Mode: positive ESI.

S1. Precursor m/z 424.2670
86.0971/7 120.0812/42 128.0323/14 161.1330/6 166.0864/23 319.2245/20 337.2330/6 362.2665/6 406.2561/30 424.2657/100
Likely formula C21H39NO6 ([M+Na]+, ion C21H39NNaO6+). RT = 272 s.
Peaks: 86.0971: C5H12N+; 120.0812: C8H10N+; 128.0323: C3H7NNaO3+; 161.1330: C12H17+; 166.0864: C9H12NO2+; 319.2245: C18H32NaO3+; 362.2665: C20H37NNaO3+ (CH2O3 lost); 424.2657: C21H39NNaO6+ precursor
Possible structures for C21H39NO6 [M+Na]+ (probability): O=C(O)CCCCCCCCCCCCCCCCC(=O)NC(CO)C(=O)O (in silico), p=17%; something else, p=83%

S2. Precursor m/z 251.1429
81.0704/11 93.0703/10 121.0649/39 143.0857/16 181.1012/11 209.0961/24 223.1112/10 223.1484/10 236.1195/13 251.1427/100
The ion is C18H19O+. May be an in-source fragment. RT = 274 s.
Peaks: 81.0704: C6H9+; 93.0703: C7H9+; 121.0649: C8H9O+; 143.0857: C11H11+; 181.1012: C14H13+ (C4H6O lost); 209.0961: C15H13O+ (C3H6 lost); 223.1484: C17H19+ (CO lost); 236.1195: C17H16O+•; 251.1427: C18H19O+ precursor

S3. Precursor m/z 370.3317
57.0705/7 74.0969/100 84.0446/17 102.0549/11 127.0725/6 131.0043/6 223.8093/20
The ion is C22H44NO3+. RT = 338 s.
Peaks: 57.0705: C4H9+; 74.0969: C4H12N+; 84.0446: C4H6NO+; 102.0549: C4H8NO2+

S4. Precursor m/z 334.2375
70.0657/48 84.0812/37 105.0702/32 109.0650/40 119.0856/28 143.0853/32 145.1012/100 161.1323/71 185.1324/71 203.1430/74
The ion is C20H32NO3+. RT = 290 s.
Peaks: 70.0657: C4H8N+; 84.0812: C5H10N+; 105.0702: C8H9+; 109.0650: C7H9O+; 119.0856: C9H11+; 143.0853: C11H11+; 145.1012: C11H13+; 161.1323: C12H17+; 185.1324: C14H17+; 203.1430: C14H19O+

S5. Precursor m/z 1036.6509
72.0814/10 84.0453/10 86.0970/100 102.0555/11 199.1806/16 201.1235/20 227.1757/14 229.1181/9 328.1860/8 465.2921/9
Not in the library, but it fragments like Surfactin B (CC(C)CCCCCCCCC1CC(=O)NC(CCC(=O)O)C(=O)NC(CC(C)C)C(=O)NC(CC(C)C)C(=O)NC(C(C)C)C(=O)NC(CC(=O)O)C(=O)NC(CC(C)C)C(=O)NC(CC(C)C)C(=O)O1) offset by +13.9793 = +O -H2. So [M+H]+ of C52H89N7O14. Likely change: CH2 oxidized to a carbonyl. The formula is firmer than the structure. RT = 363 s.
Peaks: 84.0453: C4H6NO+; 86.0970: C5H12N+; 102.0555: C4H8NO2+; 199.1806: C11H23N2O+; 201.1235: C9H17N2O3+; 227.1757: C12H23N2O2+; 229.1181: C10H17N2O4+

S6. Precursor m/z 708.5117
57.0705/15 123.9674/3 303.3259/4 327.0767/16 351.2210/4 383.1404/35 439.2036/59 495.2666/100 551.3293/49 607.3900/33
Unknown. RT = 387 s

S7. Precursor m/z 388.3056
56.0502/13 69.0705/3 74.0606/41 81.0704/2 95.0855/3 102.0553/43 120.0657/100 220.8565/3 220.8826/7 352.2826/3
Likely formula C21H41NO5 ([M+H]+, ion C21H42NO5+). RT = 306 s.
Peaks: 56.0502: C3H6N+; 74.0606: C3H8NO+; 102.0553: C4H8NO2+; 120.0657: C4H10NO3+

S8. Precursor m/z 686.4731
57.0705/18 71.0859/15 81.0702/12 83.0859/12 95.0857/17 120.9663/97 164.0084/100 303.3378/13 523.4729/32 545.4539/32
Likely formula C35H70NO8P ([M+Na]+, ion C35H70NNaO8P+). RT = 489 s.
Peaks: 57.0705: C4H9+; 71.0859: C5H11+; 81.0702: C6H9+; 83.0859: C6H11+; 95.0857: C7H11+; 164.0084: C2H8NNaO4P+; 523.4729: C33H63O4+; 545.4539: C33H62NaO4+

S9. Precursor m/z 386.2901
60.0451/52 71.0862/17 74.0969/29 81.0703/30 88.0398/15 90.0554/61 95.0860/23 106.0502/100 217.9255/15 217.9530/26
Likely formula C21H39NO5 ([M+H]+, ion C21H40NO5+). Class: Carboxylic acids and derivatives. RT = 287 s.
Peaks: 60.0451: C2H6NO+; 71.0862: C5H11+; 74.0969: C4H12N+; 81.0703: C6H9+; 88.0398: C3H6NO2+; 90.0554: C3H8NO2+; 95.0860: C7H11+; 106.0502: C3H8NO3+

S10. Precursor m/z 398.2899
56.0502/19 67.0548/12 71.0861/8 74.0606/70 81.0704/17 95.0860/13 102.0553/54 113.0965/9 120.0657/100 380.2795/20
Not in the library, but it fragments like FA 16:1 amide of homoserine offset by +42.0106 = +C2H2O. Formula C22H39NO5, [M+H]+. The formula is firmer than the structure. RT = 273 s.
Peaks: 56.0502: C3H6N+; 67.0548: C5H7+; 74.0606: C3H8NO+; 81.0704: C6H9+; 95.0860: C7H11+; 102.0553: C4H8NO2+; 120.0657: C4H10NO3+; 380.2795: C22H38NO4+ (H2O lost)

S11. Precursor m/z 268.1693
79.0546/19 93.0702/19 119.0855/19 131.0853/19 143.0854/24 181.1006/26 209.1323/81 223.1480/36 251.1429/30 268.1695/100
The ion is C18H22NO+. RT = 308 s.
Peaks: 79.0546: C6H7+; 93.0702: C7H9+; 119.0855: C9H11+; 131.0853: C10H11+; 143.0854: C11H11+; 181.1006: C14H13+ (C4H9NO lost); 209.1323: C16H17+ (C2H5NO lost); 223.1480: C17H19+ (CH3NO lost); 251.1429: C18H19O+ (NH3 lost); 268.1695: C18H22NO+ precursor

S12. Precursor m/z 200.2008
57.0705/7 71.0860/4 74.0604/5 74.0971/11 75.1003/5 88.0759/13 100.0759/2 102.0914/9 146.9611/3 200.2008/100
Likely formula C12H25NO ([M+H]+, ion C12H26NO+). RT = 327 s.
Peaks: 57.0705: C4H9+; 71.0860: C5H11+; 74.0604: C3H8NO+; 74.0971: C4H12N+; 88.0759: C4H10NO+; 100.0759: C5H10NO+; 102.0914: C5H12NO+ (C7H14 lost); 200.2008: C12H26NO+ precursor
Possible structures for C12H25NO [M+H]+ (probability): Dodecanamide, CCCCCCCCCCCC(N)=O, p=38%; N,N-Dimethyldecanamide, CCCCCCCCCC(=O)N(C)C, p=6%; something else, p=56%

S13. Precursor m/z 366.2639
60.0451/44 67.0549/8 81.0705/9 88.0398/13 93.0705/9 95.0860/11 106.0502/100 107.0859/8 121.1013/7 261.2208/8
Likely formula C21H35NO4 ([M+H]+, ion C21H36NO4+). RT = 302 s.
Peaks: 60.0451: C2H6NO+; 67.0549: C5H7+; 81.0705: C6H9+; 88.0398: C3H6NO2+; 93.0705: C7H9+; 95.0860: C7H11+; 106.0502: C3H8NO3+; 107.0859: C8H11+; 121.1013: C9H13+

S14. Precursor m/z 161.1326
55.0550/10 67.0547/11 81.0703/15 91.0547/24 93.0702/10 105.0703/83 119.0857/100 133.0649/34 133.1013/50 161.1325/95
The ion is C12H17+. RT = 331 s.
Peaks: 55.0550: C4H7+; 67.0547: C5H7+ (C7H10 lost); 81.0703: C6H9+ (C6H8 lost); 91.0547: C7H7+ (C5H10 lost); 93.0702: C7H9+ (C5H8 lost); 105.0703: C8H9+ (C4H8 lost); 119.0857: C9H11+ (C3H6 lost); 133.1013: C10H13+ (C2H4 lost); 161.1325: C12H17+ precursor

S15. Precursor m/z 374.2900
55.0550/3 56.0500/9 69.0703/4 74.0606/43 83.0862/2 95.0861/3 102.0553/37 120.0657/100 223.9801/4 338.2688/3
Likely formula C20H39NO5 ([M+H]+, ion C20H40NO5+). Class: Carboxylic acids and derivatives. RT = 294 s.
Peaks: 56.0500: C3H6N+; 74.0606: C3H8NO+; 102.0553: C4H8NO2+; 120.0657: C4H10NO3+
Possible structures for C20H39NO5 [M+H]+ (probability): CC(O)C(NC(=O)CCCCCCCCCCCCCCCO)C(=O)O (in silico), p=5%; CCCCCCC(O)CCCCCCCCC(=O)NC(C(=O)O)C(C)O (in silico), p=5%; CCCCCCCCCCCCCCC(O)C(=O)NC(C(=O)O)C(C)O (in silico), p=3%; something else, p=87%

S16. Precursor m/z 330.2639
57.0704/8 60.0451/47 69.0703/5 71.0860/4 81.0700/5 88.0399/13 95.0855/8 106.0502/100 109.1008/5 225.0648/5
Likely formula C18H35NO4 ([M+H]+, ion C18H36NO4+). RT = 343 s.
Peaks: 57.0704: C4H9+; 60.0451: C2H6NO+; 69.0703: C5H9+; 71.0860: C5H11+; 81.0700: C6H9+; 88.0399: C3H6NO2+; 95.0855: C7H11+; 106.0502: C3H8NO3+; 109.1008: C8H13+

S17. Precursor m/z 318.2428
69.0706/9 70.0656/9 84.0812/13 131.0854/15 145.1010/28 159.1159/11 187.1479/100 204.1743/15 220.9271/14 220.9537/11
The ion is C20H32NO2+. RT = 344 s.
Peaks: 69.0706: C5H9+; 70.0656: C4H8N+; 84.0812: C5H10N+; 131.0854: C10H11+; 145.1010: C11H13+; 187.1479: C14H19+; 204.1743: C14H22N+

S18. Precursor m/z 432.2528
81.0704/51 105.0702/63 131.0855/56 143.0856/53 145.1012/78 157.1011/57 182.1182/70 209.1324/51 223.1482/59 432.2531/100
The ion is C28H34NO3+. RT = 319 s.
Peaks: 81.0704: C6H9+; 105.0702: C8H9+; 131.0855: C10H11+; 143.0856: C11H11+; 145.1012: C11H13+; 157.1011: C12H13+; 182.1182: C10H16NO2+; 209.1324: C16H17+; 223.1482: C17H19+; 432.2531: C28H34NO3+ precursor

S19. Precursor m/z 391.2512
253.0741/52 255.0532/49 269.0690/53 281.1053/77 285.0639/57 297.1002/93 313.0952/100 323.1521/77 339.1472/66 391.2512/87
No confident match or formula. RT = 393 s

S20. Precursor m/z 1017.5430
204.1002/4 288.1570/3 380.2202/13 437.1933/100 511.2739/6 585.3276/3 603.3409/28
Unassigned. RT = 312 s

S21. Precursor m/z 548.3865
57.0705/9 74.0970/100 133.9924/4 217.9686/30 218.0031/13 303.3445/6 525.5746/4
Not annotated. RT = 454 s

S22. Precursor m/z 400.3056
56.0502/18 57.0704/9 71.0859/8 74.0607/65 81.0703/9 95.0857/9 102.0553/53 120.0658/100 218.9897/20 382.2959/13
Level 3: related to the [M+H]+ ion of a known compound, CCCCCCCCCCCCCC(=O)NC(CCO)C(=O)O, with +C4H6O (+70.0419 Da). Likely C22H41NO5, observed as [M+H]+. The scaffold is a hypothesis. RT = 295 s.
Peaks: 56.0502: C3H6N+; 57.0704: C4H9+; 71.0859: C5H11+; 74.0607: C3H8NO+; 81.0703: C6H9+; 95.0857: C7H11+; 102.0553: C4H8NO2+; 120.0658: C4H10NO3+; 382.2959: C22H40NO4+ (H2O lost)

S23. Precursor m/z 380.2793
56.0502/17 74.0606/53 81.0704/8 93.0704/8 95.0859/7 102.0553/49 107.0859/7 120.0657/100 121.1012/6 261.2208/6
Likely formula C22H37NO4 ([M+H]+, ion C22H38NO4+). RT = 312 s.
Peaks: 56.0502: C3H6N+; 74.0606: C3H8NO+; 81.0704: C6H9+; 93.0704: C7H9+; 95.0859: C7H11+; 102.0553: C4H8NO2+; 107.0859: C8H11+; 120.0657: C4H10NO3+; 121.1012: C9H13+

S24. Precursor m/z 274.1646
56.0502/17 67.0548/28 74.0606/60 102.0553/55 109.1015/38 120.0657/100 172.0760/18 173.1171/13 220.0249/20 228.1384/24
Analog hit: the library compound | CCCCCC(O)CC(=O)NC(CCO)C(=O)O | [M+H]+ | delta +12.0000 | +C. That gives C13H23NO5 ([M+H]+). Treat the relationship as a lead only. RT = 275 s.
Peaks: 56.0502: C3H6N+; 67.0548: C5H7+; 74.0606: C3H8NO+; 102.0553: C4H8NO2+; 109.1015: C8H13+; 120.0657: C4H10NO3+

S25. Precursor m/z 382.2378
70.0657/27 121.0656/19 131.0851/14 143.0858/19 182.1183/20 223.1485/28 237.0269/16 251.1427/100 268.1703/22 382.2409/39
The ion is C24H32NO3+. RT = 277 s.
Peaks: 70.0657: C4H8N+; 121.0656: C8H9O+; 131.0851: C10H11+; 143.0858: C11H11+; 182.1183: C10H16NO2+; 223.1485: C17H19+; 251.1427: C18H19O+; 268.1703: C18H22NO+; 382.2409: C24H32NO3+ precursor

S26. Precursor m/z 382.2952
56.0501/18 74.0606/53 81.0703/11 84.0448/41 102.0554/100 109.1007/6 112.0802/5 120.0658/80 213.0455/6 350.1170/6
The ion is C22H40NO4+. RT = 353 s.
Peaks: 56.0501: C3H6N+; 74.0606: C3H8NO+; 81.0703: C6H9+; 84.0448: C4H6NO+; 102.0554: C4H8NO2+; 109.1007: C8H13+; 120.0658: C4H10NO3+

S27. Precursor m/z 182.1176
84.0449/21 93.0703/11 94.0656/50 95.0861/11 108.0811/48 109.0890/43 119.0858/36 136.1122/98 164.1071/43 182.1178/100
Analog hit: 2-Hydroxy-N-phenylpropanamide | CC(O)C(=O)Nc1ccccc1 | [M+H]+ | delta +16.0313 | +CH4. That gives C10H15NO2 ([M+H]+). The link is tentative. May be an in-source fragment of S25. RT = 277 s.
Peaks: 93.0703: C7H9+ (C3H7NO2 lost); 94.0656: C6H8N+ (C4H8O2 lost); 95.0861: C7H11+ (C3H5NO2 lost); 108.0811: C7H10N+ (C3H6O2 lost); 119.0858: C9H11+ (CH5NO2 lost); 136.1122: C9H14N+ (CH2O2 lost); 164.1071: C10H14NO+ (H2O lost); 182.1178: C10H16NO2+ precursor

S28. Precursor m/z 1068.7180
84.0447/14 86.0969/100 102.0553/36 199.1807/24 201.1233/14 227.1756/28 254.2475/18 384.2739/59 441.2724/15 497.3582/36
Tentative composition C54H98N7O14+. Another ion of the same compound would help confirm this. RT = 368 s.
Peaks: 84.0447: C4H6NO+; 86.0969: C5H12N+; 102.0553: C4H8NO2+; 199.1807: C11H23N2O+; 201.1233: C9H17N2O3+; 227.1756: C12H23N2O2+; 254.2475: C16H32NO+; 384.2739: C19H36N4O4+•; 441.2724: C21H37N4O6+

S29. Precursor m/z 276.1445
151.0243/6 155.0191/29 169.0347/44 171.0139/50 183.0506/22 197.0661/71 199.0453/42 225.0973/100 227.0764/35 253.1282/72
No confident match or formula. RT = 294 s

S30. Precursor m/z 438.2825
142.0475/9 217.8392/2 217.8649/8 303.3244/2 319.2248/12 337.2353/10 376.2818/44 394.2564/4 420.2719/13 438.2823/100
Likely formula C22H41NO6 ([M+Na]+, ion C22H41NNaO6+). RT = 272 s.
Peaks: 142.0475: C4H9NNaO3+; 319.2248: C18H32NaO3+; 337.2353: C18H34NaO4+; 394.2564: C20H37NNaO5+ (C2H4O lost); 420.2719: C22H39NNaO5+ (H2O lost); 438.2823: C22H41NNaO6+ precursor
Possible structures for C22H41NO6 [M+Na]+ (probability): CC(O)C(NC(=O)CCCCCCCC1OC1CCCCCCCCO)C(=O)O (in silico), p=7%; CC(O)C(NC(=O)CCCCCCCCCCCCCCCCC(=O)O)C(=O)O (in silico), p=6%; something else, p=87%

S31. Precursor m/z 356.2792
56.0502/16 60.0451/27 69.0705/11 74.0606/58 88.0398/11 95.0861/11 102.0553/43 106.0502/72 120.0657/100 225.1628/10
Likely formula C20H37NO4 ([M+H]+, ion C20H38NO4+). Class: Carboxylic acids and derivatives. RT = 293 s.
Peaks: 56.0502: C3H6N+; 60.0451: C2H6NO+; 69.0705: C5H9+; 74.0606: C3H8NO+; 88.0398: C3H6NO2+; 95.0861: C7H11+; 102.0553: C4H8NO2+; 106.0502: C3H8NO3+; 120.0657: C4H10NO3+

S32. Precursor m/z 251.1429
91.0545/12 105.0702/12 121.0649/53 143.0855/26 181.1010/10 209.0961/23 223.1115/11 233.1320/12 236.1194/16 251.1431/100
The ion is C18H19O+. RT = 308 s.
Peaks: 91.0545: C7H7+; 105.0702: C8H9+; 121.0649: C8H9O+; 143.0855: C11H11+; 181.1010: C14H13+ (C4H6O lost); 209.0961: C15H13O+ (C3H6 lost); 223.1115: C16H15O+ (C2H4 lost); 233.1320: C18H17+ (H2O lost); 236.1194: C17H16O+•; 251.1431: C18H19O+ precursor

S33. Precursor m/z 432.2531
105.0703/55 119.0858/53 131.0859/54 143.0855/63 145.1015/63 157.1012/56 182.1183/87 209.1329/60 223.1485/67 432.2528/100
The ion is C28H34NO3+. RT = 275 s.
Peaks: 105.0703: C8H9+; 119.0858: C9H11+; 131.0859: C10H11+; 143.0855: C11H11+; 145.1015: C11H13+; 157.1012: C12H13+; 182.1183: C10H16NO2+; 209.1329: C16H17+; 223.1485: C17H19+; 432.2528: C28H34NO3+ precursor

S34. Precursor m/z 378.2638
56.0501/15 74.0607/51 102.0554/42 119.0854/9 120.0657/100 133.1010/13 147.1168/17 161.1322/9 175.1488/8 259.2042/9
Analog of dodecanoylhomoserine (CCCCCCCCCCCC(=O)NC(CCO)C(=O)O); mass difference +76.0313, +C6H4. Likely C22H35NO4, observed as [M+H]+. Treat the relationship as a lead only. RT = 288 s.
Peaks: 56.0501: C3H6N+; 74.0607: C3H8NO+; 102.0554: C4H8NO2+; 120.0657: C4H10NO3+; 133.1010: C10H13+; 147.1168: C11H15+; 161.1322: C12H17+

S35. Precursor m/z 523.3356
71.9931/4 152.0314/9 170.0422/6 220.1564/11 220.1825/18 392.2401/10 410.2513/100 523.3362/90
Likely formula C26H48N2O7 ([M+Na]+, ion C26H48N2NaO7+). Class: Carboxylic acids and derivatives. RT = 341 s.
Peaks: 152.0314: C5H7NNaO3+; 170.0422: C5H9NNaO4+; 220.1825: C15H24O+•; 410.2513: C20H37NNaO6+; 523.3362: C26H48N2NaO7+ precursor

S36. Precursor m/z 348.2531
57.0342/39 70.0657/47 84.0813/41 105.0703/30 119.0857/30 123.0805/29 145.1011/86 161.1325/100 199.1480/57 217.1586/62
The ion is C21H34NO3+. RT = 315 s.
Peaks: 57.0342: C3H5O+; 70.0657: C4H8N+; 84.0813: C5H10N+; 105.0703: C8H9+; 119.0857: C9H11+; 123.0805: C8H11O+; 145.1011: C11H13+; 161.1325: C12H17+; 199.1480: C15H19+; 217.1586: C15H21O+

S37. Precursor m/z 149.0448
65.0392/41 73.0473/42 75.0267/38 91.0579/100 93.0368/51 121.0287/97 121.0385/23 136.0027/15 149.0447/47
Unknown. RT = 324 s

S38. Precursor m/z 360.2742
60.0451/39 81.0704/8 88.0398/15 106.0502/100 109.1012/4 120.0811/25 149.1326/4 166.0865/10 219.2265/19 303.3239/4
Likely formula C19H37NO5 ([M+H]+, ion C19H38NO5+). Class: Carboxylic acids and derivatives. RT = 285 s.
Peaks: 60.0451: C2H6NO+; 81.0704: C6H9+; 88.0398: C3H6NO2+; 106.0502: C3H8NO3+; 120.0811: C8H10N+; 166.0865: C9H12NO2+

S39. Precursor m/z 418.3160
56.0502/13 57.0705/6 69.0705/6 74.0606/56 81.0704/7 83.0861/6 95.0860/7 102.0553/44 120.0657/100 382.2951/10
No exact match. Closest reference: 3-hydroxyhexadecanoyl homoserine, CCCCCCCCCCCCCC(O)CC(=O)NC(CCO)C(=O)O ([M+H]+ 374.2901), shifted by +44.0262 (+C2H4O). So [M+H]+ of C22H43NO6. Treat the relationship as a lead only. RT = 295 s.
Peaks: 56.0502: C3H6N+; 57.0705: C4H9+; 69.0705: C5H9+; 74.0606: C3H8NO+; 81.0704: C6H9+; 83.0861: C6H11+; 95.0860: C7H11+; 102.0553: C4H8NO2+; 120.0657: C4H10NO3+; 382.2951: C22H40NO4+ (2 H2O lost)

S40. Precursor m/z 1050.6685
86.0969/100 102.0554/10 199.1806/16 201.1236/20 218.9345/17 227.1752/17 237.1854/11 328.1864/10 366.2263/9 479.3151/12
Level 3: related to the [M+H]+ ion of Surfactin A, CC(C)CCCCCCCC1CC(=O)NC(CCC(=O)O)C(=O)NC(CC(C)C)C(=O)NC(CC(C)C)C(=O)NC(C(C)C)C(=O)NC(CC(=O)O)C(=O)NC(CC(C)C)C(=O)NC(CC(C)C)C(=O)O1, with +C2H2O (+42.0106 Da). So [M+H]+ of C53H91N7O14. The formula is firmer than the structure. RT = 366 s.
Peaks: 86.0969: C5H12N+; 102.0554: C4H8NO2+; 199.1806: C11H23N2O+; 201.1236: C9H17N2O3+; 227.1752: C12H23N2O2+; 237.1854: C15H25O2+; 328.1864: C13H24N6O4+•; 366.2263: C16H28N7O3+

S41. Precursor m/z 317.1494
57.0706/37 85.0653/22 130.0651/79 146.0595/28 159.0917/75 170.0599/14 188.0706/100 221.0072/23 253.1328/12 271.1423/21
Likely formula C17H20N2O4 ([M+H]+, ion C17H21N2O4+). RT = 275 s.
Peaks: 57.0706: C4H9+; 85.0653: C5H9O+; 130.0651: C9H8N+; 146.0595: C9H8NO+; 159.0917: C10H11N2+; 170.0599: C11H8NO+; 188.0706: C11H10NO2+
Possible structures for C17H20N2O4 [M+H]+ (probability): CCC(C)C(=O)C(=O)NC(Cc1c[nH]c2ccccc12)C(=O)O, p=18%; CC(C)CC(=O)C(=O)NC(Cc1c[nH]c2ccccc12)C(=O)O (in silico), p=9%; something else, p=73%

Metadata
Organisms in the study include: Botrytis cinerea, Bacillus subtilis
Instrument: Q Exactive HF
Method: C18 LC-MS positive mode, Q Exactive HF, DDA
Study: Botrytis-Bacillus - Interaction
